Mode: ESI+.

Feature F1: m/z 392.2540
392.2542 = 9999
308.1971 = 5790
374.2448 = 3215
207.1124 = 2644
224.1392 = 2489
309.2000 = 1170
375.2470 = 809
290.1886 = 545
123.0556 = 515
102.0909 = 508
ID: Ion C21H34N3O4+, likely [M+H]+ of C21H33N3O4; structure open. Likely class: Benzene and substituted derivatives. It comes off at 647 s.
Assigned peaks: m/z 102.0909 C5H12NO+; m/z 123.0556 C6H7N2O+; m/z 207.1124 C11H15N2O2+ (C10H19NO2 lost); m/z 224.1392 C11H18N3O2+ (C10H16O2 lost); m/z 374.2448 C21H32N3O3+ (H2O lost); m/z 392.2542 C21H34N3O4+ precursor
Structure candidates for C21H33N3O4 [M+H]+, most likely first: 0.04 CC(C)(C)C(=O)Nc1cc(NC(=O)C(C)(C)C)c(O)c(NC(=O)C(C)(C)C)c1 (in silico); 0.04 CC(C)CC(=O)Nc1cc(NC(=O)CC(C)C)c(O)c(NC(=O)CC(C)C)c1 (in silico); 0.03 CCCCC(=O)Nc1cc(NC(=O)CCCC)c(O)c(NC(=O)CCCC)c1 (in silico); 0.89 other

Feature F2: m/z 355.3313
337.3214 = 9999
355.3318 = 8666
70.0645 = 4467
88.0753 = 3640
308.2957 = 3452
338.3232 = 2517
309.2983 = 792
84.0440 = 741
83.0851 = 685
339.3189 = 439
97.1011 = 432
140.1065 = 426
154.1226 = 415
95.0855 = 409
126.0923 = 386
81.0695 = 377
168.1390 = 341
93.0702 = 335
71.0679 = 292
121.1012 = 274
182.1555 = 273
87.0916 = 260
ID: Ion C21H43N2O2+, likely [M+H]+ of C21H42N2O2; structure open. It comes off at 666 s.
Assigned peaks: m/z 70.0645 C4H8N+; m/z 83.0851 C6H11+; m/z 84.0440 C4H6NO+; m/z 88.0753 C4H10NO+; m/z 95.0855 C7H11+; m/z 97.1011 C7H13+; m/z 140.1065 C8H14NO+; m/z 154.1226 C9H16NO+; m/z 308.2957 C20H38NO+ (CH5NO lost); m/z 337.3214 C21H41N2O+ (H2O lost); m/z 355.3318 C21H43N2O2+ precursor

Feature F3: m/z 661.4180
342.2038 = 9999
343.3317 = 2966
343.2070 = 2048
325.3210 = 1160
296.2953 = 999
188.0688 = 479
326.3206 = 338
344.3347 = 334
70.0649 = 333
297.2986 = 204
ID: The ion is C38H58N2NaO6+. Likely class: Carboxylic acids and derivatives. It comes off at 680 s.
Assigned peaks: m/z 296.2953 C19H38NO+; m/z 325.3210 C20H41N2O+

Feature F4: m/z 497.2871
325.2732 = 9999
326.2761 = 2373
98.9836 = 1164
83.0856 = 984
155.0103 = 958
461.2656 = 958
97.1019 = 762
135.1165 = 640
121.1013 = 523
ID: Ion C23H46O9P+, likely [M+H]+ of C23H45O9P; structure open. Likely class: Glycerophospholipids. It comes off at 688 s.
Assigned peaks: m/z 83.0856 C6H11+; m/z 97.1019 C7H13+; m/z 98.9836 H4O4P+; m/z 121.1013 C9H13+; m/z 135.1165 C10H15+; m/z 155.0103 C3H8O5P+; m/z 325.2732 C20H37O3+ (C3H9O6P lost); m/z 461.2656 C23H42O7P+ (2 H2O lost)

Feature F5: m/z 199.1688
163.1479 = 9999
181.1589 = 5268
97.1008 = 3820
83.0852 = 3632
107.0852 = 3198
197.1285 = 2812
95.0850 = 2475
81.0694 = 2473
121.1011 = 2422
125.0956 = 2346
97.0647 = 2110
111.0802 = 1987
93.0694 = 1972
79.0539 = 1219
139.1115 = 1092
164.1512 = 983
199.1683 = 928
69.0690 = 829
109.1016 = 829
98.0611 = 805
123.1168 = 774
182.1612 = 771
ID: The ion is C12H23O2+. Likely class: Lactones. It comes off at 693 s.
Assigned peaks: m/z 69.0690 C5H9+ (C7H14O2 lost); m/z 79.0539 C6H7+ (C6H16O2 lost); m/z 81.0694 C6H9+ (C6H14O2 lost); m/z 83.0852 C6H11+ (C6H12O2 lost); m/z 93.0694 C7H9+ (C5H14O2 lost); m/z 95.0850 C7H11+ (C5H12O2 lost); m/z 97.0647 C6H9O+ (C6H14O lost); m/z 97.1008 C7H13+ (C5H10O2 lost); m/z 107.0852 C8H11+ (C4H12O2 lost); m/z 109.1016 C8H13+ (C4H10O2 lost); m/z 111.0802 C7H11O+ (C5H12O lost); m/z 121.1011 C9H13+ (C3H10O2 lost); m/z 123.1168 C9H15+ (C3H8O2 lost); m/z 125.0956 C8H13O+ (C4H10O lost); m/z 139.1115 C9H15O+ (C3H8O lost); m/z 163.1479 C12H19+ (2 H2O lost); m/z 181.1589 C12H21O+ (H2O lost); m/z 199.1683 C12H23O2+ precursor

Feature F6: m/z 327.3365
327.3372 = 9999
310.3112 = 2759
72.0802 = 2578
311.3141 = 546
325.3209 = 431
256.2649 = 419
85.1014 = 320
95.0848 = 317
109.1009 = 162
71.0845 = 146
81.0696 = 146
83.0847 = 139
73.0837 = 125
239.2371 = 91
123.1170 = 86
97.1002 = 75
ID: Tentative: palmitoylputrescine (C20H42N2O, [M+H]+), CCCCCCCCCCCCCCCC(=O)NCCCCN, or a close isomer. Branching and double-bond position are not determined by this spectrum. Compound class: Lipids and lipid-like molecules / Fatty Acyls. It comes off at 697 s.
Assigned peaks: m/z 71.0845 C5H11+; m/z 72.0802 C4H10N+; m/z 81.0696 C6H9+; m/z 83.0847 C6H11+; m/z 85.1014 C6H13+; m/z 95.0848 C7H11+; m/z 97.1002 C7H13+; m/z 109.1009 C8H13+; m/z 123.1170 C9H15+; m/z 239.2371 C16H31O+ (C4H12N2 lost); m/z 310.3112 C20H40NO+ (NH3 lost); m/z 327.3372 C20H43N2O+ precursor

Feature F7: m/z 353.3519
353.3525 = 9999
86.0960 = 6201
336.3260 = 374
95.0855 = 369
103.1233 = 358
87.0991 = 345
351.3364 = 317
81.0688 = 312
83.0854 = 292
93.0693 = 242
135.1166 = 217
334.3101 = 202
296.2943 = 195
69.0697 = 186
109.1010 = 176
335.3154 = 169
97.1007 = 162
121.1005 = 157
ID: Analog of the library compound (CCCCCCCCCCCC(=O)NCCCCCN); mass difference +68.0626, +C5H8. Formula C22H44N2O, [M+H]+. The scaffold is a hypothesis. It comes off at 698 s.
Assigned peaks: m/z 69.0697 C5H9+; m/z 81.0688 C6H9+; m/z 83.0854 C6H11+; m/z 86.0960 C5H12N+; m/z 93.0693 C7H9+; m/z 95.0855 C7H11+; m/z 97.1007 C7H13+; m/z 103.1233 C5H15N2+; m/z 109.1010 C8H13+; m/z 135.1166 C10H15+; m/z 336.3260 C22H42NO+ (NH3 lost); m/z 353.3525 C22H45N2O+ precursor

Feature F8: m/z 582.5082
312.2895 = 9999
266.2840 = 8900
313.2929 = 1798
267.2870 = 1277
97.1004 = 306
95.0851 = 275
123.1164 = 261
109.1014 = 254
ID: The ion is C35H68NO5+. It comes off at 704 s.
Assigned peaks: m/z 266.2840 C18H36N+; m/z 312.2895 C19H38NO2+

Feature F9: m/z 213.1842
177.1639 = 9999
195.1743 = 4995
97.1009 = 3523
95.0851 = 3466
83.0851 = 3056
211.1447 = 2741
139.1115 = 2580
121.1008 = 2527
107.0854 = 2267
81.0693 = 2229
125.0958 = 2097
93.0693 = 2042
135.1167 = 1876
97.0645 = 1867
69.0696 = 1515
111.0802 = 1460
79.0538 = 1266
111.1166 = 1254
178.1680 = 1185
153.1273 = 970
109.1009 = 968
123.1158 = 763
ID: [M+H]+ of C13H24O2. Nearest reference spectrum delta-Tridecalactone, CCCCCCCCC1CCCC(=O)O1; the fit is partial, so an isomer is as likely. Compound class: Organoheterocyclic compounds / Lactones. It comes off at 742 s.
Assigned peaks: m/z 81.0693 C6H9+ (C7H16O2 lost); m/z 83.0851 C6H11+ (C7H14O2 lost); m/z 93.0693 C7H9+ (C6H16O2 lost); m/z 95.0851 C7H11+ (C6H14O2 lost); m/z 97.1009 C7H13+ (C6H12O2 lost); m/z 107.0854 C8H11+ (C5H14O2 lost); m/z 109.1009 C8H13+ (C5H12O2 lost); m/z 111.1166 C8H15+ (C5H10O2 lost); m/z 123.1158 C9H15+ (C4H10O2 lost); m/z 125.0958 C8H13O+ (C5H12O lost); m/z 135.1167 C10H15+ (C3H10O2 lost); m/z 139.1115 C9H15O+ (C4H10O lost); m/z 153.1273 C10H17O+ (C3H8O lost); m/z 177.1639 C13H21+ (2 H2O lost); m/z 195.1743 C13H23O+ (H2O lost)

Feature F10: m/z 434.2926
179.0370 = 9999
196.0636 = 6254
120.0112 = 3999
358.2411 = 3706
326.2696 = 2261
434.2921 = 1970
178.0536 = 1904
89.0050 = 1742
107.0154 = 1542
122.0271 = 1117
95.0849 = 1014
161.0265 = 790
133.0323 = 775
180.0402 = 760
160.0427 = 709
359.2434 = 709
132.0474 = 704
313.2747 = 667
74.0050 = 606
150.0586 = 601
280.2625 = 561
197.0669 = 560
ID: Ion C22H44NO5S+, likely [M+H]+ of C22H43NO5S; structure open. Likely class: Carboxylic acids and derivatives. It comes off at 760 s.
Assigned peaks: m/z 74.0050 C2H4NS+; m/z 89.0050 C3H5OS+; m/z 95.0849 C7H11+; m/z 107.0154 C3H7O2S+; m/z 120.0112 C3H6NO2S+; m/z 122.0271 C3H8NO2S+; m/z 132.0474 C5H10NOS+; m/z 133.0323 C5H9O2S+; m/z 150.0586 C5H12NO2S+; m/z 160.0427 C6H10NO2S+; m/z 161.0265 C6H9O3S+; m/z 178.0536 C6H12NO3S+; m/z 179.0370 C6H11O4S+; m/z 196.0636 C6H14NO4S+; m/z 280.2625 C18H34NO+ (C4H10O4S lost); m/z 313.2747 C19H37O3+ (C3H7NO2S lost); m/z 326.2696 C19H36NO3+ (C3H8O2S lost); m/z 358.2411 C19H36NO3S+ (C3H8O2 lost); m/z 434.2921 C22H44NO5S+ precursor
Structure candidates for C22H43NO5S [M+H]+, most likely first: 0.50 CCCCCCCCCCCCCCCC(=O)NC(CSCC(O)CO)C(=O)O; 0.09 CCCCCCCCCCCCCCCC(=O)NC(CSC(CO)CO)C(=O)O; 0.41 other

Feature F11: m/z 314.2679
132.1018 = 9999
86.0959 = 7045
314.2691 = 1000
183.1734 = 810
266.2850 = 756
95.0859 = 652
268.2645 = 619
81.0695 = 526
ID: Ion C18H36NO3+, likely [M+H]+ of C18H35NO3; structure open. Likely class: Carboxylic acids and derivatives. It comes off at 762 s.
Assigned peaks: m/z 81.0695 C6H9+; m/z 86.0959 C5H12N+; m/z 95.0859 C7H11+; m/z 132.1018 C6H14NO2+ (C12H22O lost); m/z 183.1734 C12H23O+ (C6H13NO2 lost); m/z 314.2691 C18H36NO3+ precursor
Structure candidates for C18H35NO3 [M+H]+, most likely first: 0.30 2-(dodecanoylamino)-4-methylpentanoic acid, CCCCCCCCCCCC(=O)NC(CC(C)C)C(=O)O; 0.70 other

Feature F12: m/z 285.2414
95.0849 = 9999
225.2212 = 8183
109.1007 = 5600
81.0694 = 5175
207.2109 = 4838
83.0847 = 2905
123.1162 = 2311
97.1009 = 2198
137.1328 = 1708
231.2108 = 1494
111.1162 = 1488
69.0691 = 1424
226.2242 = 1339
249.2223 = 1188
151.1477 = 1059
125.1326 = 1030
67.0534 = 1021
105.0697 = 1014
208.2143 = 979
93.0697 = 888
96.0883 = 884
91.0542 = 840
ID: The ion is C17H33O3+. It comes off at 787 s.
Assigned peaks: m/z 67.0534 C5H7+; m/z 69.0691 C5H9+; m/z 81.0694 C6H9+; m/z 83.0847 C6H11+; m/z 91.0542 C7H7+ (C10H26O3 lost); m/z 93.0697 C7H9+ (C10H24O3 lost); m/z 95.0849 C7H11+ (C10H22O3 lost); m/z 97.1009 C7H13+ (C10H20O3 lost); m/z 105.0697 C8H9+ (C9H24O3 lost); m/z 109.1007 C8H13+ (C9H20O3 lost); m/z 111.1162 C8H15+ (C9H18O3 lost); m/z 123.1162 C9H15+ (C8H18O3 lost); m/z 125.1326 C9H17+ (C8H16O3 lost); m/z 137.1328 C10H17+ (C7H16O3 lost); m/z 151.1477 C11H19+ (C6H14O3 lost); m/z 207.2109 C15H27+ (C2H6O3 lost); m/z 225.2212 C15H29O+ (C2H4O2 lost); m/z 231.2108 C17H27+ (3 H2O lost)

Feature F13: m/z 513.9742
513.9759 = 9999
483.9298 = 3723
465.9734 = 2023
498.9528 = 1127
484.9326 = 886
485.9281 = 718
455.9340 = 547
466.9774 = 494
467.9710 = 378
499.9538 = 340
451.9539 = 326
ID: Level 4: C15H10BrFN7O8+. It comes off at 832 s.
Assigned peaks: m/z 451.9539 C13H7BrN7O7+ (C2H3FO lost); m/z 467.9710 C14H8BrFN7O6+ (CH2O2 lost); m/z 498.9528 C14H7BrFN7O8+•; m/z 513.9759 C15H10BrFN7O8+ precursor

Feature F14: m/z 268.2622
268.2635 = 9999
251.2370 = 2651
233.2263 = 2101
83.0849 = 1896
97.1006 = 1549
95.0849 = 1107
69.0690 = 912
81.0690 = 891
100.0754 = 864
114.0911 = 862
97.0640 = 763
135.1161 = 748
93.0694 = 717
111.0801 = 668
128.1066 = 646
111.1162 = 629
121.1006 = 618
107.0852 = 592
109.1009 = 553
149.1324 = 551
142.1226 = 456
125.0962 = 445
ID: The ion is C17H34NO+. It comes off at 846 s.
Assigned peaks: m/z 69.0690 C5H9+ (C12H25NO lost); m/z 81.0690 C6H9+ (C11H25NO lost); m/z 83.0849 C6H11+ (C11H23NO lost); m/z 93.0694 C7H9+ (C10H25NO lost); m/z 95.0849 C7H11+ (C10H23NO lost); m/z 97.0640 C6H9O+ (C11H25N lost); m/z 97.1006 C7H13+ (C10H21NO lost); m/z 100.0754 C5H10NO+ (C12H24 lost); m/z 107.0852 C8H11+ (C9H23NO lost); m/z 109.1009 C8H13+ (C9H21NO lost); m/z 111.0801 C7H11O+ (C10H23N lost); m/z 111.1162 C8H15+ (C9H19NO lost); m/z 114.0911 C6H12NO+ (C11H22 lost); m/z 121.1006 C9H13+ (C8H21NO lost); m/z 125.0962 C8H13O+ (C9H21N lost); m/z 128.1066 C7H14NO+ (C10H20 lost); m/z 135.1161 C10H15+ (C7H19NO lost); m/z 142.1226 C8H16NO+ (C9H18 lost); m/z 233.2263 C17H29+ (H2O + NH3 lost); m/z 251.2370 C17H31O+ (NH3 lost); m/z 268.2635 C17H34NO+ precursor

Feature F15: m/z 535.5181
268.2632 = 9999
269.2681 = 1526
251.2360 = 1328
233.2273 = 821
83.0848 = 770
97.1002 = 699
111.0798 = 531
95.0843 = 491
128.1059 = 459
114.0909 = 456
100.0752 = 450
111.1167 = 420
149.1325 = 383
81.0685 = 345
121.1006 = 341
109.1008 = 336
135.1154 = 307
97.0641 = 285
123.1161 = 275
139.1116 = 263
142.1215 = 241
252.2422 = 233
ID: The ion is C34H67N2O2+. Likely class: Fatty Acyls. It comes off at 846 s.
Assigned peaks: m/z 83.0848 C6H11+; m/z 95.0843 C7H11+; m/z 97.1002 C7H13+; m/z 100.0752 C5H10NO+; m/z 111.0798 C7H11O+; m/z 111.1167 C8H15+; m/z 114.0909 C6H12NO+; m/z 128.1059 C7H14NO+; m/z 251.2360 C17H31O+; m/z 268.2632 C17H34NO+

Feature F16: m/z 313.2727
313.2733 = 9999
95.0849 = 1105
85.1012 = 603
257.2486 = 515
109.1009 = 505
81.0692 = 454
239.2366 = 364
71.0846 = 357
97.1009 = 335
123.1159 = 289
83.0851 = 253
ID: The ion is C19H37O3+. Likely class: Glycerolipids. It comes off at 864 s.
Assigned peaks: m/z 71.0846 C5H11+; m/z 81.0692 C6H9+; m/z 83.0851 C6H11+; m/z 85.1012 C6H13+; m/z 95.0849 C7H11+; m/z 97.1009 C7H13+; m/z 109.1009 C8H13+; m/z 123.1159 C9H15+ (C10H22O3 lost); m/z 239.2366 C16H31O+ (C3H6O2 lost); m/z 313.2733 C19H37O3+ precursor

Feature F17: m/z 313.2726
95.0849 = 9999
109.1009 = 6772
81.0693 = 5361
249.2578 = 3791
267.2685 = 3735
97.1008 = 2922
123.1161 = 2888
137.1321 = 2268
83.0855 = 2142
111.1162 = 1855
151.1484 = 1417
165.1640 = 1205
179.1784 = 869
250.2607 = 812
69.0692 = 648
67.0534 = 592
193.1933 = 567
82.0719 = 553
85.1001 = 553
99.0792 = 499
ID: The ion is C19H37O3+. Likely class: Fatty Acyls. It comes off at 911 s.
Assigned peaks: m/z 67.0534 C5H7+; m/z 69.0692 C5H9+; m/z 81.0693 C6H9+; m/z 83.0855 C6H11+; m/z 85.1001 C6H13+; m/z 95.0849 C7H11+; m/z 97.1008 C7H13+; m/z 99.0792 C6H11O+; m/z 109.1009 C8H13+; m/z 111.1162 C8H15+; m/z 123.1161 C9H15+ (C10H22O3 lost); m/z 137.1321 C10H17+ (C9H20O3 lost); m/z 151.1484 C11H19+ (C8H18O3 lost); m/z 165.1640 C12H21+ (C7H16O3 lost); m/z 179.1784 C13H23+ (C6H14O3 lost); m/z 193.1933 C14H25+ (C5H12O3 lost); m/z 249.2578 C18H33+ (CH2O2 + H2O lost); m/z 267.2685 C18H35O+ (CH2O2 lost)

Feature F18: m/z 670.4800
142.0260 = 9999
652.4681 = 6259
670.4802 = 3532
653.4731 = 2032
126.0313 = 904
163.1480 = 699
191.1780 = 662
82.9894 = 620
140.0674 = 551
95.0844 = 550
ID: Formula C37H68NO7P ([M+H]+), rings plus double bonds: 5. No structure assigned. It comes off at 927 s.
Assigned peaks: m/z 82.9894 H4O3P+; m/z 95.0844 C7H11+; m/z 126.0313 C2H9NO3P+; m/z 142.0260 C2H9NO4P+; m/z 163.1480 C12H19+; m/z 191.1780 C14H23+; m/z 652.4681 C37H67NO6P+ (H2O lost); m/z 670.4802 C37H69NO7P+ precursor

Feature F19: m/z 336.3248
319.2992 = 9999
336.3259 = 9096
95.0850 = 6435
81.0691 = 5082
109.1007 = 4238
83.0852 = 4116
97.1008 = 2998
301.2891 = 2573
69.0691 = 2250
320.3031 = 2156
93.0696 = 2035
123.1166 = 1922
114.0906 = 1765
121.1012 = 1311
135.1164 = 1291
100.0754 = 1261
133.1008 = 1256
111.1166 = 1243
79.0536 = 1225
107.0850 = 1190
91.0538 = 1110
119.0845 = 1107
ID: Ion C22H42NO+, likely [M+H]+ of C22H41NO; structure open. It comes off at 1002 s.
Assigned peaks: m/z 69.0691 C5H9+; m/z 79.0536 C6H7+; m/z 81.0691 C6H9+; m/z 83.0852 C6H11+; m/z 91.0538 C7H7+; m/z 93.0696 C7H9+; m/z 95.0850 C7H11+; m/z 97.1008 C7H13+; m/z 100.0754 C5H10NO+; m/z 107.0850 C8H11+; m/z 109.1007 C8H13+; m/z 111.1166 C8H15+; m/z 114.0906 C6H12NO+; m/z 119.0845 C9H11+; m/z 121.1012 C9H13+; m/z 123.1166 C9H15+; m/z 133.1008 C10H13+; m/z 135.1164 C10H15+; m/z 301.2891 C22H37+ (H2O + NH3 lost); m/z 319.2992 C22H39O+ (NH3 lost); m/z 336.3259 C22H42NO+ precursor

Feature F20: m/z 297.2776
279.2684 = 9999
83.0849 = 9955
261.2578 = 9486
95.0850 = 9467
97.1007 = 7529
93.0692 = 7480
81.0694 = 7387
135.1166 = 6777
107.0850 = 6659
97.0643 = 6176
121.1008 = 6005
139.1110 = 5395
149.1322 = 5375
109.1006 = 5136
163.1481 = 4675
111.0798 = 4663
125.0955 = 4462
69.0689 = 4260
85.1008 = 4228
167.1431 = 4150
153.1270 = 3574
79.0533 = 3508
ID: The ion is C19H37O2+. It comes off at 1018 s.
Assigned peaks: m/z 69.0689 C5H9+; m/z 79.0533 C6H7+; m/z 81.0694 C6H9+; m/z 83.0849 C6H11+; m/z 85.1008 C6H13+; m/z 93.0692 C7H9+; m/z 95.0850 C7H11+; m/z 97.0643 C6H9O+; m/z 97.1007 C7H13+; m/z 107.0850 C8H11+ (C11H26O2 lost); m/z 109.1006 C8H13+ (C11H24O2 lost); m/z 111.0798 C7H11O+ (C12H26O lost); m/z 121.1008 C9H13+ (C10H24O2 lost); m/z 125.0955 C8H13O+ (C11H24O lost); m/z 135.1166 C10H15+ (C9H22O2 lost); m/z 139.1110 C9H15O+ (C10H22O lost); m/z 149.1322 C11H17+ (C8H20O2 lost); m/z 153.1270 C10H17O+ (C9H20O lost); m/z 163.1481 C12H19+ (C7H18O2 lost); m/z 167.1431 C11H19O+ (C8H18O lost); m/z 261.2578 C19H33+ (2 H2O lost); m/z 279.2684 C19H35O+ (H2O lost)

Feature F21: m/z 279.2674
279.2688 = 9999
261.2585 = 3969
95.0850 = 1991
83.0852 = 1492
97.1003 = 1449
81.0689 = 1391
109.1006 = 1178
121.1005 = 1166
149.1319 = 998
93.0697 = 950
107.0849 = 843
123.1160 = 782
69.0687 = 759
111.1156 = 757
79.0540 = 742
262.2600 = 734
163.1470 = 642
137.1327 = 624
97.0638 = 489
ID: The ion is C19H35O+. It comes off at 1018 s.
Assigned peaks: m/z 69.0687 C5H9+; m/z 79.0540 C6H7+; m/z 81.0689 C6H9+ (C13H26O lost); m/z 83.0852 C6H11+ (C13H24O lost); m/z 93.0697 C7H9+ (C12H26O lost); m/z 95.0850 C7H11+ (C12H24O lost); m/z 97.0638 C6H9O+ (C13H26 lost); m/z 97.1003 C7H13+ (C12H22O lost); m/z 107.0849 C8H11+ (C11H24O lost); m/z 109.1006 C8H13+ (C11H22O lost); m/z 111.1156 C8H15+ (C11H20O lost); m/z 121.1005 C9H13+ (C10H22O lost); m/z 123.1160 C9H15+ (C10H20O lost); m/z 137.1327 C10H17+ (C9H18O lost); m/z 149.1319 C11H17+ (C8H18O lost); m/z 163.1470 C12H19+ (C7H16O lost); m/z 261.2585 C19H33+ (H2O lost); m/z 279.2688 C19H35O+ precursor

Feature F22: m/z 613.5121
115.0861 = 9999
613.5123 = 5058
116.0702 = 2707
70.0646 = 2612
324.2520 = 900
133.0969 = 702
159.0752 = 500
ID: The ion is C35H69N2O6+. Likely class: Carboxylic acids and derivatives. It comes off at 1054 s.
Assigned peaks: m/z 70.0646 C4H8N+; m/z 115.0861 C5H11N2O+; m/z 116.0702 C5H10NO2+; m/z 133.0969 C5H13N2O2+; m/z 159.0752 C6H11N2O3+; m/z 324.2520 C19H34NO3+; m/z 613.5123 C35H69N2O6+ precursor

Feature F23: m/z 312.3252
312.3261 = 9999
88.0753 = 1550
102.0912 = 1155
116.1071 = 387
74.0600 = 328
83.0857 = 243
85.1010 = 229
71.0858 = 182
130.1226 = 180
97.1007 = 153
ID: Ion C20H42NO+, likely [M+H]+ of C20H41NO; structure open. Likely class: Fatty Acyls. It comes off at 1059 s.
Assigned peaks: m/z 71.0858 C5H11+; m/z 74.0600 C3H8NO+; m/z 83.0857 C6H11+; m/z 85.1010 C6H13+; m/z 88.0753 C4H10NO+; m/z 97.1007 C7H13+; m/z 102.0912 C5H12NO+; m/z 116.1071 C6H14NO+ (C14H28 lost); m/z 130.1226 C7H16NO+ (C13H26 lost); m/z 312.3261 C20H42NO+ precursor
Structure candidates for C20H41NO [M+H]+, most likely first: 0.50 Icosanamide, CCCCCCCCCCCCCCCCCCCC(N)=O; 0.04 3,7,11,15-tetramethylhexadecanamide, CC(C)CCCC(C)CCCC(C)CCCC(C)CC(N)=O; 0.46 other

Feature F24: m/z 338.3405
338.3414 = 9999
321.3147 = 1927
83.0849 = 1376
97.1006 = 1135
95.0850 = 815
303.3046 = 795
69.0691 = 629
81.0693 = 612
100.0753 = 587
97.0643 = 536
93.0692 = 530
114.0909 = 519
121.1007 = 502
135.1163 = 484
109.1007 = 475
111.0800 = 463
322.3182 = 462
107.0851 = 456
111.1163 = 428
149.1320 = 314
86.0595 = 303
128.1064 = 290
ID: The ion is C22H44NO+. Likely class: Fatty Acyls. It comes off at 1065 s.
Assigned peaks: m/z 69.0691 C5H9+; m/z 81.0693 C6H9+; m/z 83.0849 C6H11+; m/z 86.0595 C4H8NO+; m/z 93.0692 C7H9+; m/z 95.0850 C7H11+; m/z 97.0643 C6H9O+; m/z 97.1006 C7H13+; m/z 100.0753 C5H10NO+; m/z 107.0851 C8H11+; m/z 109.1007 C8H13+; m/z 111.0800 C7H11O+; m/z 111.1163 C8H15+; m/z 114.0909 C6H12NO+; m/z 121.1007 C9H13+; m/z 128.1064 C7H14NO+; m/z 135.1163 C10H15+; m/z 149.1320 C11H17+ (C11H27NO lost); m/z 303.3046 C22H39+ (H2O + NH3 lost); m/z 321.3147 C22H41O+ (NH3 lost); m/z 338.3414 C22H44NO+ precursor

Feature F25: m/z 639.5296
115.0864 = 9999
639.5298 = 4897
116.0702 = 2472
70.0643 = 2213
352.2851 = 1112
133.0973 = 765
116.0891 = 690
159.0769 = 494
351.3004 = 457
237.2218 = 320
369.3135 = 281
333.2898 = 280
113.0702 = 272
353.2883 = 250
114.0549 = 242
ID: Ion C37H71N2O6+, likely [M+H]+ of C37H70N2O6; structure open. Likely class: Carboxylic acids and derivatives. It comes off at 1075 s.
Assigned peaks: m/z 70.0643 C4H8N+; m/z 115.0864 C5H11N2O+; m/z 116.0702 C5H10NO2+; m/z 133.0973 C5H13N2O2+; m/z 159.0769 C6H11N2O3+; m/z 351.3004 C21H39N2O2+; m/z 352.2851 C21H38NO3+; m/z 639.5298 C37H71N2O6+ precursor

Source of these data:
Organism or sample type: Burkholderia
Acquired on: impact
Medium: LB
Strain: Burkholderia cenocepacia J2315
Extract: ethyl acetate
Time: 48 h
Treatment: untreated control
Data set: Burkholderia trimethoprim LB
Repository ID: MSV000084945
